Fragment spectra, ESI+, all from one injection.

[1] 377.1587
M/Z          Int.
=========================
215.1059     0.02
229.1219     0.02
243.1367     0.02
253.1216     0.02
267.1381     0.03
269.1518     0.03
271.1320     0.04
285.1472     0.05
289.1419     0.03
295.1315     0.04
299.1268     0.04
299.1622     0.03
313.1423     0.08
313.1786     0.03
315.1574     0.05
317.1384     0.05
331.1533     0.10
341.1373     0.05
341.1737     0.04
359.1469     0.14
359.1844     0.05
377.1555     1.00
Composition C20H25O7+; not identified further. Confidence 0.99. RT 314 s.
Peak formulas, by exact mass: 215.1059: C14H15O2+; 229.1219: C15H17O2+; 243.1367: C16H19O2+; 253.1216: C17H17O2+; 269.1518: C18H21O2+; 271.1320: C17H19O3+; 285.1472: C18H21O3+ loss of C2H4O4; 289.1419: C17H21O4+ loss of C3H4O3; 295.1315: C19H19O3+ loss of CH6O4; 299.1268: C18H19O4+ loss of C2H6O3; 299.1622: C19H23O3+ loss of CH2O4; 313.1423: C19H21O4+ loss of CH2O2 + H2O; 315.1574: C19H23O4+ loss of CH2O3; 331.1533: C19H23O5+ loss of CH2O2; 341.1373: C20H21O5+ loss of 2 H2O; 359.1469: C20H23O6+ loss of H2O; 377.1555: C20H25O7+ (precursor)

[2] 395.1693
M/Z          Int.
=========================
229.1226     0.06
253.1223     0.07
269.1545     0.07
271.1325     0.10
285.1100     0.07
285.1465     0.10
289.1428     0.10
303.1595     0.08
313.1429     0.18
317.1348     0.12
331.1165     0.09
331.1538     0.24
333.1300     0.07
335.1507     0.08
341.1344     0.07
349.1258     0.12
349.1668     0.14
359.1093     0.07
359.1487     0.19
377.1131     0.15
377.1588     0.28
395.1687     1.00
Ion C20H27O8+, likely [M+H]+ of C20H26O8; structure open. Class: Prenol lipids. Confidence 0.90. RT 276 s.
Peak formulas, by exact mass: 271.1325: C17H19O3+; 285.1100: C17H17O4+; 285.1465: C18H21O3+; 289.1428: C17H21O4+; 313.1429: C19H21O4+ loss of CH6O4; 331.1165: C18H19O6+ loss of C2H8O2; 331.1538: C19H23O5+ loss of CH2O2 + H2O; 349.1258: C18H21O7+ loss of C2H6O; 359.1487: C20H23O6+ loss of 2 H2O; 377.1588: C20H25O7+ loss of H2O; 395.1687: C20H27O8+ (precursor)

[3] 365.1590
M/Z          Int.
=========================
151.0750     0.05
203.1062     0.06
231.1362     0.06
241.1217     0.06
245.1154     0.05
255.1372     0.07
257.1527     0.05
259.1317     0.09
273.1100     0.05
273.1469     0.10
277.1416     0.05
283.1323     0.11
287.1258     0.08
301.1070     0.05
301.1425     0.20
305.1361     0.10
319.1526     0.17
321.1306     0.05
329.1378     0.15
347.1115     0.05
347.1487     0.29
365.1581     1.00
Ion C19H25O7+, likely [M+H]+ of C19H24O7; structure open. Confidence 0.96. RT 283 s.
Peak formulas, by exact mass: 151.0750: C9H11O2+; 203.1062: C13H15O2+; 231.1362: C15H19O2+; 241.1217: C16H17O2+; 245.1154: C15H17O3+; 255.1372: C17H19O2+; 257.1527: C17H21O2+; 259.1317: C16H19O3+; 273.1100: C16H17O4+ loss of C3H8O3; 273.1469: C17H21O3+ loss of C2H4O4; 277.1416: C16H21O4+ loss of C3H4O3; 283.1323: C18H19O3+ loss of CH6O4; 287.1258: C17H19O4+ loss of C2H6O3; 301.1425: C18H21O4+ loss of CH2O2 + H2O; 305.1361: C17H21O5+ loss of C2H4O2; 319.1526: C18H23O5+ loss of CH2O2; 321.1306: C17H21O6+ loss of C2H4O; 329.1378: C19H21O5+ loss of 2 H2O; 347.1487: C19H23O6+ loss of H2O; 365.1581: C19H25O7+ (precursor)

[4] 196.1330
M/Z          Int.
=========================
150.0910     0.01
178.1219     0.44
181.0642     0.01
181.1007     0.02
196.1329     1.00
Composition C11H18NO2+; not identified further. Confidence 1.00. RT 320 s.
Peak formulas, by exact mass: 178.1219: C11H16NO+ loss of H2O; 196.1329: C11H18NO2+ (precursor)

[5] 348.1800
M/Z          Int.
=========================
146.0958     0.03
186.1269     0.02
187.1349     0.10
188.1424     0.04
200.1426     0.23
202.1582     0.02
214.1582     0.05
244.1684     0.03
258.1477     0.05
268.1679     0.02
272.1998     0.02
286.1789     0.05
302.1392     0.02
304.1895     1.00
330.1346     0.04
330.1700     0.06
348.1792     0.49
Tentative composition C19H26NO5+. Confidence 0.71. RT 244 s.
Peak formulas, by exact mass: 188.1424: C13H18N+; 200.1426: C14H18N+; 214.1582: C15H20N+; 258.1477: C16H20NO2+ loss of C3H6O3; 286.1789: C18H24NO2+ loss of CH2O3; 304.1895: C18H26NO3+ loss of CO2; 348.1792: C19H26NO5+ (precursor)

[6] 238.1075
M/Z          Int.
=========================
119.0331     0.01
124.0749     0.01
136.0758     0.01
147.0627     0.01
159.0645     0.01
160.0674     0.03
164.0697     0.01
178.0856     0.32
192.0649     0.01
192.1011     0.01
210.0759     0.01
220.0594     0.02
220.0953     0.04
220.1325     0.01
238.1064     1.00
Ion C12H16NO4+, likely [M+H]+ of C12H15NO4; structure open. Confidence 0.91. RT 58 s.
Peak formulas, by exact mass: 178.0856: C10H12NO2+ loss of C2H4O2; 192.0649: C10H10NO3+ loss of C2H6O; 220.0953: C12H14NO3+ loss of H2O; 238.1064: C12H16NO4+ (precursor)

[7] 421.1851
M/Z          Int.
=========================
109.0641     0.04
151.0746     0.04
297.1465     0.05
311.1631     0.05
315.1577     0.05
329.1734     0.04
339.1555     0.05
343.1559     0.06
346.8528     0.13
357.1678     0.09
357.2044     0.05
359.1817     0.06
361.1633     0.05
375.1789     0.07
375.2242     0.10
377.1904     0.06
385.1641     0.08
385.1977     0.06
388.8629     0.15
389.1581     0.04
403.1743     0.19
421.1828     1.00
Composition C22H29O8+; not identified further. Confidence 0.97. RT 352 s.
Peak formulas, by exact mass: 109.0641: C7H9O+; 151.0746: C9H11O2+; 297.1465: C19H21O3+; 311.1631: C20H23O3+; 315.1577: C19H23O4+; 329.1734: C20H25O4+ loss of C2H4O4; 357.1678: C21H25O5+ loss of CH2O2 + H2O; 361.1633: C20H25O6+ loss of C2H4O2; 375.1789: C21H27O6+ loss of CH2O2; 385.1641: C22H25O6+ loss of 2 H2O; 389.1581: C21H25O7+ loss of CH4O; 403.1743: C22H27O7+ loss of H2O; 421.1828: C22H29O8+ (precursor)

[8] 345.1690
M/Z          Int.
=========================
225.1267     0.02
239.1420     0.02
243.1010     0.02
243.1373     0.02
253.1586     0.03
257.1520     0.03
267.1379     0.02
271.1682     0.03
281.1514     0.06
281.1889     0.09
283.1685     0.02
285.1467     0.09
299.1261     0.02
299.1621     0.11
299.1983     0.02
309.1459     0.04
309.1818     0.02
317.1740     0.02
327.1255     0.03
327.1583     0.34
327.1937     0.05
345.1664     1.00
Composition C20H25O5+; not identified further. Confidence 0.99. RT 361 s.
Peak formulas, by exact mass: 225.1267: C16H17O+; 239.1420: C17H19O+; 243.1010: C15H15O3+; 243.1373: C16H19O2+; 257.1520: C17H21O2+ loss of C3H4O3; 271.1682: C18H23O2+ loss of C2H2O3; 281.1514: C19H21O2+ loss of CH2O2 + H2O; 283.1685: C19H23O2+ loss of CH2O3; 285.1467: C18H21O3+ loss of C2H4O2; 299.1261: C18H19O4+ loss of C2H6O; 299.1621: C19H23O3+ loss of CH2O2; 309.1459: C20H21O3+ loss of 2 H2O; 317.1740: C19H25O4+ loss of CO; 327.1583: C20H23O4+ loss of H2O; 345.1664: C20H25O5+ (precursor)

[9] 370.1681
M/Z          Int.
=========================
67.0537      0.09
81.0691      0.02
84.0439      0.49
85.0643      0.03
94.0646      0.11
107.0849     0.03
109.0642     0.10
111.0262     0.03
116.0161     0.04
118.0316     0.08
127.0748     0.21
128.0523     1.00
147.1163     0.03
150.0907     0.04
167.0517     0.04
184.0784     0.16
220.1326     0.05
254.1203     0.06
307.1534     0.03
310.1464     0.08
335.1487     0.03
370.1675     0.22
Ion C18H28NO5S+, likely [M+H]+ of C18H27NO5S; structure open. Confidence 0.84. RT 318 s.
Peak formulas, by exact mass: 67.0537: C5H7+; 84.0439: C4H6NO+; 94.0646: C6H8N+; 109.0642: C7H9O+; 116.0161: C4H6NOS+; 118.0316: C4H8NOS+; 127.0748: C7H11O2+; 128.0523: C6H10NS+; 167.0517: C9H11OS+; 184.0784: C9H14NOS+; 220.1326: C13H18NO2+; 254.1203: C13H20NO2S+; 310.1464: C16H24NO3S+ loss of C2H4O2; 370.1675: C18H28NO5S+ (precursor)

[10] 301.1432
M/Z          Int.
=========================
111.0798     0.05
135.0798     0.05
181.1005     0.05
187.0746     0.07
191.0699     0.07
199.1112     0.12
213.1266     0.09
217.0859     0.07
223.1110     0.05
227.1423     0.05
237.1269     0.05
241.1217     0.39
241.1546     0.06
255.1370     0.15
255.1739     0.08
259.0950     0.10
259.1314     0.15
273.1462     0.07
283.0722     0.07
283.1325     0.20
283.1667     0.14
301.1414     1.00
Composition C18H21O4+; not identified further. Confidence 0.99. RT 365 s.
Peak formulas, by exact mass: 111.0798: C7H11O+; 135.0798: C9H11O+; 181.1005: C14H13+; 187.0746: C12H11O2+; 191.0699: C11H11O3+; 199.1112: C14H15O+; 213.1266: C15H17O+ loss of C3H4O3; 217.0859: C13H13O3+ loss of C5H8O; 223.1110: C16H15O+ loss of C2H6O3; 227.1423: C16H19O+ loss of C2H2O3; 237.1269: C17H17O+ loss of CH2O2 + H2O; 241.1217: C16H17O2+ loss of C2H4O2; 255.1370: C17H19O2+ loss of CH2O2; 259.0950: C15H15O4+ loss of C3H6; 259.1314: C16H19O3+ loss of C2H2O; 273.1462: C17H21O3+ loss of CO; 283.1325: C18H19O3+ loss of H2O; 301.1414: C18H21O4+ (precursor)

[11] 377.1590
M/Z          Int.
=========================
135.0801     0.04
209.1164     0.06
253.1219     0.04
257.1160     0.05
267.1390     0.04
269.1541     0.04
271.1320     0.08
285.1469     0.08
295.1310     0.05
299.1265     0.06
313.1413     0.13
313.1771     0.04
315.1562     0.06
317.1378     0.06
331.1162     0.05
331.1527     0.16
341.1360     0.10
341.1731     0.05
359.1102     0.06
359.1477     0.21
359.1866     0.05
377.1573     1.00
Composition C20H25O7+; not identified further. Confidence 0.99. RT 283 s.
Peak formulas, by exact mass: 135.0801: C9H11O+; 209.1164: C12H17O3+; 253.1219: C17H17O2+; 257.1160: C16H17O3+; 271.1320: C17H19O3+; 285.1469: C18H21O3+ loss of C2H4O4; 295.1310: C19H19O3+ loss of CH6O4; 299.1265: C18H19O4+ loss of C2H6O3; 313.1413: C19H21O4+ loss of CH2O2 + H2O; 317.1378: C18H21O5+ loss of C2H4O2; 331.1162: C18H19O6+ loss of C2H6O; 331.1527: C19H23O5+ loss of CH2O2; 341.1360: C20H21O5+ loss of 2 H2O; 359.1477: C20H23O6+ loss of H2O; 377.1573: C20H25O7+ (precursor)

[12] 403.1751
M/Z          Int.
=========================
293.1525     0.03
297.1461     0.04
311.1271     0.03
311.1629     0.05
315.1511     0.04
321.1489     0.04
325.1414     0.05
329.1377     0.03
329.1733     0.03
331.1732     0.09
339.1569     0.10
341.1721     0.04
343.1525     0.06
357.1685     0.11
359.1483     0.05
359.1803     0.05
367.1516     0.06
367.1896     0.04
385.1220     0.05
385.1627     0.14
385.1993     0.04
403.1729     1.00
Composition C22H27O7+; not identified further. Confidence 0.97. RT 317 s.
Peak formulas, by exact mass: 293.1525: C20H21O2+; 297.1461: C19H21O3+; 311.1271: C19H19O4+ loss of C3H8O3; 311.1629: C20H23O3+ loss of C2H4O4; 325.1414: C20H21O4+ loss of C2H6O3; 329.1377: C19H21O5+ loss of C3H6O2; 329.1733: C20H25O4+ loss of C2H2O3; 339.1569: C21H23O4+ loss of CH2O2 + H2O; 341.1721: C21H25O4+ loss of CH2O3; 343.1525: C20H23O5+ loss of C2H4O2; 357.1685: C21H25O5+ loss of CH2O2; 359.1483: C20H23O6+ loss of C2H4O; 367.1516: C22H23O5+ loss of 2 H2O; 385.1627: C22H25O6+ loss of H2O; 403.1729: C22H27O7+ (precursor)

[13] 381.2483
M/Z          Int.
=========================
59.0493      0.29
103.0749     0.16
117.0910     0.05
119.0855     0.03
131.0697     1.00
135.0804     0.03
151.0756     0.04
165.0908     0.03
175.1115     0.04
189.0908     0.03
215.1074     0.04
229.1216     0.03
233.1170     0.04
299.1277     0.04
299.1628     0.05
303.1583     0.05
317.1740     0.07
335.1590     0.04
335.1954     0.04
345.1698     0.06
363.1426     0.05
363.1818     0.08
Composition C18H37O8+; not identified further. Confidence 0.97. RT 353 s.
Peak formulas, by exact mass: 59.0493: C3H7O+; 103.0749: C5H11O2+; 117.0910: C6H13O2+; 131.0697: C6H11O3+

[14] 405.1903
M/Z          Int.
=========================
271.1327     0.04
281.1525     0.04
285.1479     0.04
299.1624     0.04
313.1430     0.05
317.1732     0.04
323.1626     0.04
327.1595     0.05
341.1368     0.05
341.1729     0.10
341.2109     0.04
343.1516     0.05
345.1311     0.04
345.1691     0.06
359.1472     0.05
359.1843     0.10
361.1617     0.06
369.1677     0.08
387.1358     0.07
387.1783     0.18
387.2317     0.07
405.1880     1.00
Ion C22H29O7+, likely [M+H]+ of C22H28O7; structure open. Confidence 0.88. RT 338 s.
Peak formulas, by exact mass: 271.1327: C17H19O3+; 281.1525: C19H21O2+; 285.1479: C18H21O3+; 299.1624: C19H23O3+; 313.1430: C19H21O4+ loss of C3H8O3; 317.1732: C19H25O4+ loss of C3H4O3; 323.1626: C21H23O3+ loss of CH6O4; 341.1368: C20H21O5+ loss of C2H8O2; 341.1729: C21H25O4+ loss of CH2O2 + H2O; 343.1516: C20H23O5+ loss of C2H6O2; 345.1311: C19H21O6+ loss of C3H8O; 345.1691: C20H25O5+ loss of C2H4O2; 359.1472: C20H23O6+ loss of C2H6O; 359.1843: C21H27O5+ loss of CH2O2; 361.1617: C20H25O6+ loss of C2H4O; 369.1677: C22H25O5+ loss of 2 H2O; 387.1783: C22H27O6+ loss of H2O; 405.1880: C22H29O7+ (precursor)

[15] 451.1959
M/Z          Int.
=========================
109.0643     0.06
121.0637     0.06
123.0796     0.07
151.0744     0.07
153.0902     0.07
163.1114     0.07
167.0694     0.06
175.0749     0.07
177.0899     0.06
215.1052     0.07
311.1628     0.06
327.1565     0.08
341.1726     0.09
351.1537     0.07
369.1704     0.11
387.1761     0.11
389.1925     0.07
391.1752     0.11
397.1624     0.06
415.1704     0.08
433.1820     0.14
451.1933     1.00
Composition C23H31O9+; not identified further. Confidence 0.91. RT 339 s.
Peak formulas, by exact mass: 109.0643: C7H9O+; 121.0637: C8H9O+; 123.0796: C8H11O+; 151.0744: C9H11O2+; 153.0902: C9H13O2+; 163.1114: C11H15O+; 167.0694: C9H11O3+; 175.0749: C11H11O2+; 177.0899: C11H13O2+; 215.1052: C14H15O2+; 311.1628: C20H23O3+; 327.1565: C20H23O4+; 341.1726: C21H25O4+; 389.1925: C22H29O6+ loss of CH2O3; 397.1624: C23H25O6+ loss of 3 H2O; 433.1820: C23H29O8+ loss of H2O; 451.1933: C23H31O9+ (precursor)

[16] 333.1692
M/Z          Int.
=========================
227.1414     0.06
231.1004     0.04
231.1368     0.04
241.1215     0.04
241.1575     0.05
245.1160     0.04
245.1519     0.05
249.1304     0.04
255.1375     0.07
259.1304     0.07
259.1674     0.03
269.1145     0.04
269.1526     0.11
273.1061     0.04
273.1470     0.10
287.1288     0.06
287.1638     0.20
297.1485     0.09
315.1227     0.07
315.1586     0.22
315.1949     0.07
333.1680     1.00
Composition C19H25O5+; not identified further. Confidence 1.00. RT 362 s.
Peak formulas, by exact mass: 227.1414: C16H19O+; 231.1004: C14H15O3+; 231.1368: C15H19O2+; 241.1215: C16H17O2+ loss of C3H8O3; 241.1575: C17H21O+ loss of C2H4O4; 245.1160: C15H17O3+ loss of C4H8O2; 245.1519: C16H21O2+ loss of C3H4O3; 255.1375: C17H19O2+ loss of C2H6O3; 259.1674: C17H23O2+ loss of C2H2O3; 269.1526: C18H21O2+ loss of CH2O2 + H2O; 273.1470: C17H21O3+ loss of C2H4O2; 287.1638: C18H23O3+ loss of CH2O2; 315.1586: C19H23O4+ loss of H2O; 333.1680: C19H25O5+ (precursor)

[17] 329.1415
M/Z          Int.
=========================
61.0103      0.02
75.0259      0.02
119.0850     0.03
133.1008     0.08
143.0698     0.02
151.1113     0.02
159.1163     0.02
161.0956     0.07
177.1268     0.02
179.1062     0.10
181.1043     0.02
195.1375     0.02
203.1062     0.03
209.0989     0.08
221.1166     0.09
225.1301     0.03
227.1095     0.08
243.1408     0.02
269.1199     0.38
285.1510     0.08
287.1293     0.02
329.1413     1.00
The ion is best explained as C16H25O5S+. RT 184 s.
Peak formulas, by exact mass: 61.0103: C2H5S+; 75.0259: C3H7S+; 119.0850: C9H11+; 133.1008: C10H13+; 143.0698: C7H11O3+; 151.1113: C10H15O+; 159.1163: C12H15+; 161.0956: C11H13O+; 177.1268: C12H17O+; 179.1062: C11H15O2+; 181.1043: C11H17S+; 195.1375: C12H19O2+; 203.1062: C13H15O2+; 209.0989: C12H17OS+; 221.1166: C13H17O3+; 225.1301: C13H21OS+; 227.1095: C12H19O2S+; 243.1408: C13H23O2S+ loss of C3H2O3; 269.1199: C14H21O3S+ loss of C2H4O2; 285.1510: C15H25O3S+ loss of CO2; 287.1293: C14H23O4S+ loss of C2H2O; 329.1413: C16H25O5S+ (precursor)

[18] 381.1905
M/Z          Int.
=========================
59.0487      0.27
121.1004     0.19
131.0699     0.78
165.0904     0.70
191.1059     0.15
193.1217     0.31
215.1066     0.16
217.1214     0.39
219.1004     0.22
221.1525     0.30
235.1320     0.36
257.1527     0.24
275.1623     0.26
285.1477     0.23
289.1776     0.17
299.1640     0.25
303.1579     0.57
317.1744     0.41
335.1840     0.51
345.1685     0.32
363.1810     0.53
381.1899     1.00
Ion C20H29O7+, likely [M+H]+ of C20H28O7; structure open. Confidence 0.91. RT 346 s.
Peak formulas, by exact mass: 59.0487: C3H7O+; 121.1004: C9H13+; 131.0699: C6H11O3+; 165.0904: C10H13O2+; 191.1059: C12H15O2+; 193.1217: C12H17O2+; 215.1066: C14H15O2+; 217.1214: C14H17O2+; 219.1004: C13H15O3+; 221.1525: C14H21O2+; 235.1320: C14H19O3+; 257.1527: C17H21O2+; 275.1623: C17H23O3+; 285.1477: C18H21O3+ loss of C2H8O4; 289.1776: C18H25O3+ loss of C2H4O4; 299.1640: C19H23O3+ loss of CH6O4; 303.1579: C18H23O4+ loss of C2H6O3; 317.1744: C19H25O4+ loss of CH2O2 + H2O; 335.1840: C19H27O5+ loss of CH2O2; 345.1685: C20H25O5+ loss of 2 H2O; 381.1899: C20H29O7+ (precursor)

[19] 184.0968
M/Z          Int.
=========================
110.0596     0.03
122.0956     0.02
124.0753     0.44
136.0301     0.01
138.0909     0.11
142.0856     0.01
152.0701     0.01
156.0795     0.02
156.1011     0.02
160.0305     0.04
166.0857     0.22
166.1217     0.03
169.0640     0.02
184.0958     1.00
Ion C9H14NO3+, likely [M+H]+ of C9H13NO3; structure open. Confidence 0.89. RT 210 s.
Structure candidates for C9H13NO3 [M+H]+, most likely first: 0.07 CC1(C)OC(=O)C2C(=O)NCCC21; 0.04 O=C(O)CC12CCCN1C(=O)CC2 (in silico); 0.89 something else
Peak formulas, by exact mass: 110.0596: C6H8NO+ loss of C3H6O2; 124.0753: C7H10NO+ loss of C2H4O2; 138.0909: C8H12NO+ loss of CH2O2; 166.0857: C9H12NO2+ loss of H2O; 184.0958: C9H14NO3+ (precursor)

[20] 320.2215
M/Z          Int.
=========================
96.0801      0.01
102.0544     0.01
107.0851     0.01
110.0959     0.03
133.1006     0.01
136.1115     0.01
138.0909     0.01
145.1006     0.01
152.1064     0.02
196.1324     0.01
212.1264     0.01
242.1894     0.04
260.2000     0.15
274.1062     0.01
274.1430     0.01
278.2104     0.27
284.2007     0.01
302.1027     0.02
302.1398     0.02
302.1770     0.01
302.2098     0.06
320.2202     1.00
Composition C19H30NO3+; not identified further. Confidence 1.00. RT 234 s.
Peak formulas, by exact mass: 110.0959: C7H12N+; 152.1064: C9H14NO+; 242.1894: C17H24N+ loss of C2H6O3; 260.2000: C17H26NO+ loss of C2H4O2; 278.2104: C17H28NO2+ loss of C2H2O; 302.2098: C19H28NO2+ loss of H2O; 320.2202: C19H30NO3+ (precursor)

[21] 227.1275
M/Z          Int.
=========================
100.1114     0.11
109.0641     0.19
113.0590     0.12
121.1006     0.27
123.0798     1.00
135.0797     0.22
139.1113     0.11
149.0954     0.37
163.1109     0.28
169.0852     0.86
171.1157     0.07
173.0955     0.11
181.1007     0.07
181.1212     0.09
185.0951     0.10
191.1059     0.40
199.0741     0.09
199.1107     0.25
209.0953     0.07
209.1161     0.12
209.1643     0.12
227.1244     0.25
Ion C12H19O4+, likely [M+H]+ of C12H18O4; structure open. Confidence 0.82. RT 270 s.
Peak formulas, by exact mass: 109.0641: C7H9O+; 113.0590: C6H9O2+; 121.1006: C9H13+; 123.0798: C8H11O+; 135.0797: C9H11O+ loss of C3H8O3; 139.1113: C9H15O+ loss of C3H4O3; 149.0954: C10H13O+ loss of C2H6O3; 163.1109: C11H15O+ loss of CH2O2 + H2O; 169.0852: C9H13O3+ loss of C3H6O; 173.0955: C12H13O+ loss of 3 H2O; 181.1212: C11H17O2+ loss of CH2O2; 191.1059: C12H15O2+ loss of 2 H2O; 209.1161: C12H17O3+ loss of H2O; 227.1244: C12H19O4+ (precursor)

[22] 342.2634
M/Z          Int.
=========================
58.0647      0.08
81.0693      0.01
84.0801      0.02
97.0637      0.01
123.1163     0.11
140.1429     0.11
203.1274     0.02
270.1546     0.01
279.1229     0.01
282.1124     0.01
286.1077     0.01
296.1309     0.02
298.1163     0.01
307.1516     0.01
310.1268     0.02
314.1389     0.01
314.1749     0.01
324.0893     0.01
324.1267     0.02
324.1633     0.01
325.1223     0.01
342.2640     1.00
Composition C19H36NO4+; not identified further. Class: Fatty Acyls. Confidence 1.00. RT 306 s.
Peak formulas, by exact mass: 58.0647: C3H8N+; 81.0693: C6H9+; 84.0801: C5H10N+; 97.0637: C6H9O+; 123.1163: C9H15+; 140.1429: C9H18N+; 203.1274: C10H19O4+; 342.2640: C19H36NO4+ (precursor)

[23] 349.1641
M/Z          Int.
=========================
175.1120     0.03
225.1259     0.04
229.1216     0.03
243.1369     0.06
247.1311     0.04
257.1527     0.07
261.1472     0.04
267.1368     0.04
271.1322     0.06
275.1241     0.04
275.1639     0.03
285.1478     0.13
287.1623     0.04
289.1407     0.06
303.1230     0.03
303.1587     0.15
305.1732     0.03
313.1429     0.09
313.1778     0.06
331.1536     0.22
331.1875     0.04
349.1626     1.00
Ion C19H25O6+, likely [M+H]+ of C19H24O6; structure open. Confidence 0.92. RT 341 s.
Peak formulas, by exact mass: 225.1259: C16H17O+; 229.1216: C15H17O2+; 243.1369: C16H19O2+; 247.1311: C15H19O3+; 257.1527: C17H21O2+ loss of C2H4O4; 261.1472: C16H21O3+ loss of C3H4O3; 267.1368: C18H19O2+ loss of CH6O4; 271.1322: C17H19O3+ loss of C2H6O3; 275.1639: C17H23O3+ loss of C2H2O3; 285.1478: C18H21O3+ loss of CH2O2 + H2O; 287.1623: C18H23O3+ loss of CH2O3; 303.1587: C18H23O4+ loss of CH2O2; 305.1732: C18H25O4+ loss of CO2; 313.1429: C19H21O4+ loss of 2 H2O; 331.1536: C19H23O5+ loss of H2O; 349.1626: C19H25O6+ (precursor)

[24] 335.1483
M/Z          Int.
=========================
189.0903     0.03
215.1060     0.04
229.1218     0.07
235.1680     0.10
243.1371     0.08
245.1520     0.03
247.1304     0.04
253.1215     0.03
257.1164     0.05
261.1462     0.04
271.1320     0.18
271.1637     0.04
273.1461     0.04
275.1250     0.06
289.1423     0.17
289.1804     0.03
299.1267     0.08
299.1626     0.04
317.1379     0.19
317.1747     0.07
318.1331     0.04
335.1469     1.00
Ion C18H23O6+, likely [M+H]+ of C18H22O6; structure open. Confidence 0.80. RT 294 s.
Peak formulas, by exact mass: 189.0903: C12H13O2+; 215.1060: C14H15O2+; 229.1218: C15H17O2+; 235.1680: C15H23O2+ loss of C3O4; 243.1371: C16H19O2+ loss of C2H4O4; 245.1520: C16H21O2+ loss of C2H2O4; 253.1215: C17H17O2+ loss of CH6O4; 257.1164: C16H17O3+ loss of C2H6O3; 271.1320: C17H19O3+ loss of CH2O2 + H2O; 273.1461: C17H21O3+ loss of CH2O3; 289.1423: C17H21O4+ loss of CH2O2; 299.1267: C18H19O4+ loss of 2 H2O; 317.1379: C18H21O5+ loss of H2O; 335.1469: C18H23O6+ (precursor)

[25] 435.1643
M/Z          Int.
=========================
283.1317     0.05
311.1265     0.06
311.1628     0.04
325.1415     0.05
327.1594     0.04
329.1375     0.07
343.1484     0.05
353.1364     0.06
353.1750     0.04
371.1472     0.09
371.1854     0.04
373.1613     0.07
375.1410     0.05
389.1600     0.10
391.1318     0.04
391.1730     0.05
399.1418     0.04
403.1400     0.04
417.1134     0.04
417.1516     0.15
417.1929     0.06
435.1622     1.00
Composition C22H27O9+; not identified further. Confidence 0.96. RT 271 s.
Peak formulas, by exact mass: 283.1317: C18H19O3+; 311.1265: C19H19O4+; 311.1628: C20H23O3+; 325.1415: C20H21O4+; 329.1375: C19H21O5+; 353.1364: C21H21O5+ loss of CH6O4; 371.1472: C21H23O6+ loss of CH2O2 + H2O; 373.1613: C21H25O6+ loss of CH2O3; 375.1410: C20H23O7+ loss of C2H4O2; 391.1730: C21H27O7+ loss of CO2; 399.1418: C22H23O7+ loss of 2 H2O; 417.1516: C22H25O8+ loss of H2O; 435.1622: C22H27O9+ (precursor)

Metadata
Source given for the study: environmental samples
MS platform: LTQ Orbitrap Elite
Material: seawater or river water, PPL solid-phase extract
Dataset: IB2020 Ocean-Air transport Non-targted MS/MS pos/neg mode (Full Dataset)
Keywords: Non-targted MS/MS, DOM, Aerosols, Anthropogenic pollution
